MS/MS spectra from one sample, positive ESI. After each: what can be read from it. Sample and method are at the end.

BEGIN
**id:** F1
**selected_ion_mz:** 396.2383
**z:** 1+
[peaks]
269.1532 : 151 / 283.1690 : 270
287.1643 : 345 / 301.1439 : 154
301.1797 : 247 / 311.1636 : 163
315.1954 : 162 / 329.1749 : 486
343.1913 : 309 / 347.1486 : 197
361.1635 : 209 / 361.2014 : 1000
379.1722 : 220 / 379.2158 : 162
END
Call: C21H34NO6+; most likely C21H30O6 as [M+NH4]+. No structure assigned. Estimated probability 0.97. tR 503 s.
Fragment ions: 269.1532: C18H21O2+ loss of C3H13NO4 | 283.1690: C19H23O2+ loss of C2H11NO4 | 287.1643: C18H23O3+ loss of C3H11NO3 | 301.1439: C18H21O4+ loss of C3H13NO2 | 301.1797: C19H25O3+ loss of C2H9NO3 | 311.1636: C20H23O3+ loss of CH11NO3 | 315.1954: C20H27O3+ loss of CH7NO3 | 329.1749: C20H25O4+ loss of CH9NO2 | 343.1913: C21H27O4+ loss of 2 H2O + NH3 | 361.2014: C21H29O5+ loss of H2O + NH3

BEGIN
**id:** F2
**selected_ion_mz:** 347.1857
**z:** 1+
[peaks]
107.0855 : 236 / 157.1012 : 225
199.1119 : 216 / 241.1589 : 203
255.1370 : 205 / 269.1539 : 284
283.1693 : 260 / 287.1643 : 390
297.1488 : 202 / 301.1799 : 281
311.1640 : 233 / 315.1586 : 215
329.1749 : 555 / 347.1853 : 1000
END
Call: The ion is C20H27O5+. Estimated probability 1.00. tR 504 s.
Fragment ions: 107.0855: C8H11+ | 157.1012: C12H13+ loss of C8H14O5 | 199.1119: C14H15O+ loss of C6H12O4 | 241.1589: C17H21O+ loss of C3H6O4 | 255.1370: C17H19O2+ loss of C3H8O3 | 269.1539: C18H21O2+ loss of C2H6O3 | 283.1693: C19H23O2+ loss of CH2O2 + H2O | 287.1643: C18H23O3+ loss of C2H4O2 | 297.1488: C19H21O3+ loss of CH6O2 | 301.1799: C19H25O3+ loss of CH2O2 | 311.1640: C20H23O3+ loss of 2 H2O | 315.1586: C19H23O4+ loss of CH4O | 329.1749: C20H25O4+ loss of H2O | 347.1853: C20H27O5+ precursor

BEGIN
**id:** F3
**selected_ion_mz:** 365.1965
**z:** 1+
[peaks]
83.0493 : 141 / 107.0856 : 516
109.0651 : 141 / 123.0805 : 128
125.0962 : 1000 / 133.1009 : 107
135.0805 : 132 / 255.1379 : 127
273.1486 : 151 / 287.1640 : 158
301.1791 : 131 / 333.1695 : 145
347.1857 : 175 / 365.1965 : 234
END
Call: C20H29O6+; most likely C20H28O6 as [M+H]+. No structure assigned. Estimated probability 0.91. tR 504 s.
Fragment ions: 83.0493: C5H7O+ | 107.0856: C8H11+ | 109.0651: C7H9O+ | 123.0805: C8H11O+ | 125.0962: C8H13O+ | 133.1009: C10H13+ | 135.0805: C9H11O+ | 255.1379: C17H19O2+ loss of C3H10O4 | 273.1486: C17H21O3+ loss of C3H8O3 | 287.1640: C18H23O3+ loss of C2H6O3 | 301.1791: C19H25O3+ loss of CH2O2 + H2O | 333.1695: C19H25O5+ loss of CH4O | 347.1857: C20H27O5+ loss of H2O | 365.1965: C20H29O6+ precursor

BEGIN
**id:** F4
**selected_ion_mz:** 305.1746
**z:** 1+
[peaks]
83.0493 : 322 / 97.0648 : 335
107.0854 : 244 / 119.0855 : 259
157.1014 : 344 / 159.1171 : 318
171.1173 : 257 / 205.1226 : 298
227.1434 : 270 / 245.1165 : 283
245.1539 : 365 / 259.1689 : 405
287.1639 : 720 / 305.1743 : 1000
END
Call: The ion is C18H25O4+. Estimated probability 1.00. tR 505 s.
Fragment ions: 83.0493: C5H7O+ | 97.0648: C6H9O+ | 107.0854: C8H11+ loss of C10H14O4 | 119.0855: C9H11+ loss of C9H14O4 | 157.1014: C12H13+ loss of C6H12O4 | 159.1171: C12H15+ loss of C6H10O4 | 171.1173: C13H15+ loss of C5H10O4 | 205.1226: C13H17O2+ loss of C5H8O2 | 227.1434: C16H19O+ loss of C2H6O3 | 245.1165: C15H17O3+ loss of C3H8O | 245.1539: C16H21O2+ loss of C2H4O2 | 259.1689: C17H23O2+ loss of CH2O2 | 287.1639: C18H23O3+ loss of H2O | 305.1743: C18H25O4+ precursor

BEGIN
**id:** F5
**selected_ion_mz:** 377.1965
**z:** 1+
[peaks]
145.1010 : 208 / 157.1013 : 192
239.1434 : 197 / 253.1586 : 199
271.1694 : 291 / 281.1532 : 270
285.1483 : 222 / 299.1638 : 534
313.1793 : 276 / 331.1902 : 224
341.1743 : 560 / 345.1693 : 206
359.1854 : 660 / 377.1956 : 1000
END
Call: The ion is C21H29O6+. Class: Prenol lipids. Estimated probability 1.00. tR 505 s.
Fragment ions: 145.1010: C11H13+ | 157.1013: C12H13+ | 239.1434: C17H19O+ loss of C4H10O5 | 253.1586: C18H21O+ loss of C3H8O5 | 271.1694: C18H23O2+ loss of C3H6O4 | 281.1532: C19H21O2+ loss of C2H8O4 | 285.1483: C18H21O3+ loss of C3H8O3 | 299.1638: C19H23O3+ loss of C2H6O3 | 313.1793: C20H25O3+ loss of CH2O2 + H2O | 331.1902: C20H27O4+ loss of CH2O2 | 341.1743: C21H25O4+ loss of 2 H2O | 345.1693: C20H25O5+ loss of CH4O | 359.1854: C21H27O5+ loss of H2O | 377.1956: C21H29O6+ precursor

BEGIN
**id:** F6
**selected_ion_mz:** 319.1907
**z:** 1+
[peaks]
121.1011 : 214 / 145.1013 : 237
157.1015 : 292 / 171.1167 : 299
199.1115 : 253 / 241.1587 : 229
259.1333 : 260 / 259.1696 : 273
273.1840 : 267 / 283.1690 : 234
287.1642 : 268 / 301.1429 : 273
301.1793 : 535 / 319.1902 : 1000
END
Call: The ion is C19H27O4+. Estimated probability 1.00. tR 508 s.
Fragment ions: 121.1011: C9H13+ loss of C10H14O4 | 145.1013: C11H13+ loss of C8H14O4 | 157.1015: C12H13+ loss of C7H14O4 | 171.1167: C13H15+ loss of C6H12O4 | 199.1115: C14H15O+ loss of C5H12O3 | 241.1587: C17H21O+ loss of C2H6O3 | 259.1333: C16H19O3+ loss of C3H8O | 259.1696: C17H23O2+ loss of C2H4O2 | 273.1840: C18H25O2+ loss of CH2O2 | 283.1690: C19H23O2+ loss of 2 H2O | 287.1642: C18H23O3+ loss of CH4O | 301.1793: C19H25O3+ loss of H2O | 319.1902: C19H27O4+ precursor

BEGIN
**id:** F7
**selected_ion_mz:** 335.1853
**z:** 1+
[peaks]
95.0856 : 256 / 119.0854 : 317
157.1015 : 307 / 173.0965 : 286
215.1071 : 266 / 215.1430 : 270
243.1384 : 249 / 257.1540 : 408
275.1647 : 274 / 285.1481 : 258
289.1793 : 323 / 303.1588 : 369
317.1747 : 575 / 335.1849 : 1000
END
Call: The ion is C19H27O5+. Estimated probability 1.00. tR 509 s.
Fragment ions: 95.0856: C7H11+ | 119.0854: C9H11+ | 157.1015: C12H13+ loss of C7H14O5 | 173.0965: C12H13O+ loss of C7H14O4 | 215.1071: C14H15O2+ loss of C5H12O3 | 215.1430: C15H19O+ loss of C4H8O4 | 243.1384: C16H19O2+ loss of C3H8O3 | 257.1540: C17H21O2+ loss of C2H6O3 | 275.1647: C17H23O3+ loss of C2H4O2 | 285.1481: C18H21O3+ loss of CH6O2 | 289.1793: C18H25O3+ loss of CH2O2 | 303.1588: C18H23O4+ loss of CH4O | 317.1747: C19H25O4+ loss of H2O | 335.1849: C19H27O5+ precursor

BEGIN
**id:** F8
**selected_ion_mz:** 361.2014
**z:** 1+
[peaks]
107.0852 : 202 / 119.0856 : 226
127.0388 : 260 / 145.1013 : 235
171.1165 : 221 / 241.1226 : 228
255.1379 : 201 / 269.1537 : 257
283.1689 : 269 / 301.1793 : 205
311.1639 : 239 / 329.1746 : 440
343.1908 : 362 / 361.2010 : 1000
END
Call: The ion is C21H29O5+. Estimated probability 1.00. tR 509 s.
Fragment ions: 107.0852: C8H11+ | 119.0856: C9H11+ | 127.0388: C6H7O3+ | 145.1013: C11H13+ | 171.1165: C13H15+ loss of C8H14O5 | 241.1226: C16H17O2+ loss of C5H12O3 | 255.1379: C17H19O2+ loss of C4H10O3 | 269.1537: C18H21O2+ loss of C3H8O3 | 283.1689: C19H23O2+ loss of C2H6O3 | 301.1793: C19H25O3+ loss of C2H4O2 | 311.1639: C20H23O3+ loss of CH6O2 | 329.1746: C20H25O4+ loss of CH4O | 343.1908: C21H27O4+ loss of H2O | 361.2010: C21H29O5+ precursor

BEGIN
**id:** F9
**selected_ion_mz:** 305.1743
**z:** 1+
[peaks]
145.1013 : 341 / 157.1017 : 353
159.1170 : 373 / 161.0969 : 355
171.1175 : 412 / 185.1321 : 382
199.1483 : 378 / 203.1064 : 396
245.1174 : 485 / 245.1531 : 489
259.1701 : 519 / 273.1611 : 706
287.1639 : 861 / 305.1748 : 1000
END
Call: The ion is C18H25O4+. Estimated probability 1.00. tR 511 s.
Fragment ions: 145.1013: C11H13+ loss of C7H12O4 | 157.1017: C12H13+ loss of C6H12O4 | 159.1170: C12H15+ loss of C6H10O4 | 161.0969: C11H13O+ loss of C7H12O3 | 171.1175: C13H15+ loss of C5H10O4 | 185.1321: C14H17+ loss of C4H8O4 | 199.1483: C15H19+ loss of C3H6O4 | 203.1064: C13H15O2+ loss of C5H10O2 | 245.1174: C15H17O3+ loss of C3H8O | 245.1531: C16H21O2+ loss of C2H4O2 | 259.1701: C17H23O2+ loss of CH2O2 | 287.1639: C18H23O3+ loss of H2O | 305.1748: C18H25O4+ precursor

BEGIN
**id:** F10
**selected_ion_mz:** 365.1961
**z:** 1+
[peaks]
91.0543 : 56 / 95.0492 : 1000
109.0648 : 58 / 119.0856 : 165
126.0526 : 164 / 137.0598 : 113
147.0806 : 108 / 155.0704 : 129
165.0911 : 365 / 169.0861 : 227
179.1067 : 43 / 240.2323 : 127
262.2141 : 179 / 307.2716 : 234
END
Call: The ion is C20H29O6+. Estimated probability 1.00. tR 514 s.
Fragment ions: 91.0543: C7H7+ | 95.0492: C6H7O+ | 109.0648: C7H9O+ | 119.0856: C9H11+ | 137.0598: C8H9O2+ | 147.0806: C10H11O+ | 155.0704: C8H11O3+ | 165.0911: C10H13O2+ | 169.0861: C9H13O3+ loss of C11H16O3 | 179.1067: C11H15O2+ loss of C9H14O4

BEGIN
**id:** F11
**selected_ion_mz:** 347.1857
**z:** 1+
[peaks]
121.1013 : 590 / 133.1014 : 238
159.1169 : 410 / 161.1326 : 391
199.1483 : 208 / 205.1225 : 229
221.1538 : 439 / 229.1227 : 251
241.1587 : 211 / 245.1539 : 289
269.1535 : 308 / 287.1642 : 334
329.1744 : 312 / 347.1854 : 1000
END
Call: The ion is C20H27O5+. Estimated probability 1.00. tR 516 s.
Fragment ions: 121.1013: C9H13+ | 133.1014: C10H13+ | 159.1169: C12H15+ loss of C8H12O5 | 161.1326: C12H17+ loss of C8H10O5 | 199.1483: C15H19+ loss of C5H8O5 | 205.1225: C13H17O2+ loss of C7H10O3 | 221.1538: C14H21O2+ loss of C6H6O3 | 229.1227: C15H17O2+ loss of C5H10O3 | 241.1587: C17H21O+ loss of C3H6O4 | 245.1539: C16H21O2+ loss of C4H6O3 | 269.1535: C18H21O2+ loss of C2H6O3 | 287.1642: C18H23O3+ loss of C2H4O2 | 329.1744: C20H25O4+ loss of H2O | 347.1854: C20H27O5+ precursor

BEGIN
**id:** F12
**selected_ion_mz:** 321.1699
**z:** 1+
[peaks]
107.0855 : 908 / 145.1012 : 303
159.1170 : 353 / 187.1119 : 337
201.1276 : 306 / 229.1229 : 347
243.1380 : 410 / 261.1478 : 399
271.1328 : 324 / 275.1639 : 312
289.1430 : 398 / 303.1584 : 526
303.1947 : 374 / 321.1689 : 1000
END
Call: C18H25O5+; most likely C18H24O5 as [M+H]+. No structure assigned. Estimated probability 0.85. tR 517 s.
Fragment ions: 107.0855: C8H11+ | 145.1012: C11H13+ loss of C7H12O5 | 159.1170: C12H15+ loss of C6H10O5 | 187.1119: C13H15O+ loss of C5H10O4 | 201.1276: C14H17O+ loss of C4H8O4 | 229.1229: C15H17O2+ loss of C3H8O3 | 243.1380: C16H19O2+ loss of C2H6O3 | 261.1478: C16H21O3+ loss of C2H4O2 | 271.1328: C17H19O3+ loss of CH6O2 | 275.1639: C17H23O3+ loss of CH2O2 | 289.1430: C17H21O4+ loss of CH4O | 303.1584: C18H23O4+ loss of H2O | 321.1689: C18H25O5+ precursor

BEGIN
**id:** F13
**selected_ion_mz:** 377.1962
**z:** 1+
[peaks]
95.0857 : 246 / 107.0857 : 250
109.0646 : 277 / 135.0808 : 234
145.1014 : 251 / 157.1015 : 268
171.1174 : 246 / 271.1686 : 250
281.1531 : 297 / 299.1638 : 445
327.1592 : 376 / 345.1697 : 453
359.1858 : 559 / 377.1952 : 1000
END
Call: The ion is C21H29O6+. Class: Prenol lipids. Estimated probability 1.00. tR 518 s.
Fragment ions: 95.0857: C7H11+ | 107.0857: C8H11+ | 109.0646: C7H9O+ | 135.0808: C9H11O+ | 145.1014: C11H13+ | 157.1015: C12H13+ | 171.1174: C13H15+ | 271.1686: C18H23O2+ loss of C3H6O4 | 281.1531: C19H21O2+ loss of C2H8O4 | 299.1638: C19H23O3+ loss of C2H6O3 | 327.1592: C20H23O4+ loss of CH6O2 | 345.1697: C20H25O5+ loss of CH4O | 359.1858: C21H27O5+ loss of H2O | 377.1952: C21H29O6+ precursor

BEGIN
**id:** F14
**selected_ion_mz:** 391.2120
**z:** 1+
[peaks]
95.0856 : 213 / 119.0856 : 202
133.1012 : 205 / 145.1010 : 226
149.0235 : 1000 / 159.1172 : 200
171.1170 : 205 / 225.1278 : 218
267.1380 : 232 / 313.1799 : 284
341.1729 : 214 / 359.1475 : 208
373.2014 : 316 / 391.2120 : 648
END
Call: The ion is C22H31O6+. Class: Prenol lipids. Estimated probability 1.00. tR 520 s.
Fragment ions: 95.0856: C7H11+ | 119.0856: C9H11+ | 133.1012: C10H13+ | 145.1010: C11H13+ | 149.0235: C8H5O3+ | 159.1172: C12H15+ | 171.1170: C13H15+ | 225.1278: C16H17O+ loss of C6H14O5 | 313.1799: C20H25O3+ loss of C2H6O3 | 373.2014: C22H29O5+ loss of H2O | 391.2120: C22H31O6+ precursor

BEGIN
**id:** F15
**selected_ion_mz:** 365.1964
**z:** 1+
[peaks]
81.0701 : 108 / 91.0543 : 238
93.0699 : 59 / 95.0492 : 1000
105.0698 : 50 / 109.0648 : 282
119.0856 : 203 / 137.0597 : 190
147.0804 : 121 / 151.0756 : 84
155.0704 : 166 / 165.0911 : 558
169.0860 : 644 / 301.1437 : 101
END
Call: The ion is C20H29O6+. Estimated probability 1.00. tR 521 s.
Fragment ions: 81.0701: C6H9+ | 91.0543: C7H7+ | 93.0699: C7H9+ | 95.0492: C6H7O+ | 105.0698: C8H9+ | 109.0648: C7H9O+ | 119.0856: C9H11+ | 137.0597: C8H9O2+ | 147.0804: C10H11O+ | 151.0756: C9H11O2+ | 155.0704: C8H11O3+ | 165.0911: C10H13O2+ | 169.0860: C9H13O3+ loss of C11H16O3 | 301.1437: C18H21O4+ loss of C2H8O2

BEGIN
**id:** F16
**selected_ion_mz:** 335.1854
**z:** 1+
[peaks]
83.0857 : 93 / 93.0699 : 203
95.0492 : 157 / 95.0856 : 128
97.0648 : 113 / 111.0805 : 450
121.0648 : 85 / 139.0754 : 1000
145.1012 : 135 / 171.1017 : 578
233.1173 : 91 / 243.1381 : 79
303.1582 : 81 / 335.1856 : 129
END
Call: The ion is C19H27O5+. Estimated probability 1.00. tR 522 s.
Fragment ions: 83.0857: C6H11+ | 93.0699: C7H9+ | 95.0492: C6H7O+ | 95.0856: C7H11+ | 97.0648: C6H9O+ | 111.0805: C7H11O+ | 121.0648: C8H9O+ | 139.0754: C8H11O2+ loss of C11H16O3 | 145.1012: C11H13+ loss of C8H14O5 | 171.1017: C9H15O3+ loss of C10H12O2 | 233.1173: C14H17O3+ loss of C5H10O2 | 243.1381: C16H19O2+ loss of C3H8O3 | 303.1582: C18H23O4+ loss of CH4O | 335.1856: C19H27O5+ precursor

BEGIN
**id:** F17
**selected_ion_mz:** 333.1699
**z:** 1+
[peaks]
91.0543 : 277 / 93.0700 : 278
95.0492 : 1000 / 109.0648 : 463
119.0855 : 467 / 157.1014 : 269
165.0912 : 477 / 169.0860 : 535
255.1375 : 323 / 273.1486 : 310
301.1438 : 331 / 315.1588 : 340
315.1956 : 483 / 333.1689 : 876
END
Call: The ion is C19H25O5+. Estimated probability 0.99. tR 523 s.
Fragment ions: 91.0543: C7H7+ | 93.0700: C7H9+ | 95.0492: C6H7O+ | 109.0648: C7H9O+ | 119.0855: C9H11+ | 157.1014: C12H13+ loss of C7H12O5 | 165.0912: C10H13O2+ loss of C9H12O3 | 169.0860: C9H13O3+ loss of C10H12O2 | 255.1375: C17H19O2+ loss of C2H6O3 | 273.1486: C17H21O3+ loss of C2H4O2 | 301.1438: C18H21O4+ loss of CH4O | 315.1588: C19H23O4+ loss of H2O | 333.1689: C19H25O5+ precursor

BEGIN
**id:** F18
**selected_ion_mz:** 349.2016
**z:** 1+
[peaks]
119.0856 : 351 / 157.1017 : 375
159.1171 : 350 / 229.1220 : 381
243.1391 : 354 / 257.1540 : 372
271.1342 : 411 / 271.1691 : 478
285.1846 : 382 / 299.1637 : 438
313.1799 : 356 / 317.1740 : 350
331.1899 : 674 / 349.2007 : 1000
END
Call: The ion is C20H29O5+. Estimated probability 1.00. tR 524 s.
Fragment ions: 119.0856: C9H11+ | 157.1017: C12H13+ loss of C8H16O5 | 159.1171: C12H15+ loss of C8H14O5 | 229.1220: C15H17O2+ loss of C5H12O3 | 257.1540: C17H21O2+ loss of C3H8O3 | 271.1691: C18H23O2+ loss of C2H6O3 | 285.1846: C19H25O2+ loss of CH2O2 + H2O | 299.1637: C19H23O3+ loss of CH6O2 | 313.1799: C20H25O3+ loss of 2 H2O | 317.1740: C19H25O4+ loss of CH4O | 331.1899: C20H27O4+ loss of H2O | 349.2007: C20H29O5+ precursor

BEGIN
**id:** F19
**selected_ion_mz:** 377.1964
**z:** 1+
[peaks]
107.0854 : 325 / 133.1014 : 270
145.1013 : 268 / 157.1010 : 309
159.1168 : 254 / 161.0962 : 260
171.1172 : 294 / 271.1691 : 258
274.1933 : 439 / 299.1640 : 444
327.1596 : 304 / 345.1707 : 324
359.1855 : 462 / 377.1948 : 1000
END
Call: The ion is C21H29O6+. Estimated probability 1.00. tR 524 s.
Fragment ions: 107.0854: C8H11+ | 133.1014: C10H13+ | 145.1013: C11H13+ | 157.1010: C12H13+ | 159.1168: C12H15+ | 161.0962: C11H13O+ | 171.1172: C13H15+ | 271.1691: C18H23O2+ loss of C3H6O4 | 274.1933: C18H26O2+• | 299.1640: C19H23O3+ loss of C2H6O3 | 327.1596: C20H23O4+ loss of CH6O2 | 345.1707: C20H25O5+ loss of CH4O | 359.1855: C21H27O5+ loss of H2O | 377.1948: C21H29O6+ precursor

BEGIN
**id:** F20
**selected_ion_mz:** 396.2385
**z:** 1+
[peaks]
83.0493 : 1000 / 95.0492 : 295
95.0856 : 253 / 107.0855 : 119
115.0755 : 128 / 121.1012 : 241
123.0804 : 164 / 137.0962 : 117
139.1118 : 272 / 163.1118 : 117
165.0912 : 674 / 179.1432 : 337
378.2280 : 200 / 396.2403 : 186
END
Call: The ion is C21H34NO6+. Estimated probability 1.00. tR 526 s.
Fragment ions: 83.0493: C5H7O+ | 95.0492: C6H7O+ | 95.0856: C7H11+ | 107.0855: C8H11+ | 115.0755: C6H11O2+ | 121.1012: C9H13+ | 123.0804: C8H11O+ | 137.0962: C9H13O+ | 139.1118: C9H15O+ | 163.1118: C11H15O+ | 165.0912: C10H13O2+ | 179.1432: C12H19O+ | 378.2280: C21H32NO5+ loss of H2O | 396.2403: C21H34NO6+ precursor

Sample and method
Source given for the study: environmental samples
MS platform: Q Exactive
Sample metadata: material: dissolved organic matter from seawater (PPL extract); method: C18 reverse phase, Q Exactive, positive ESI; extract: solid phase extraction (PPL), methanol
Title: Lab ETNP 2017 and 2018
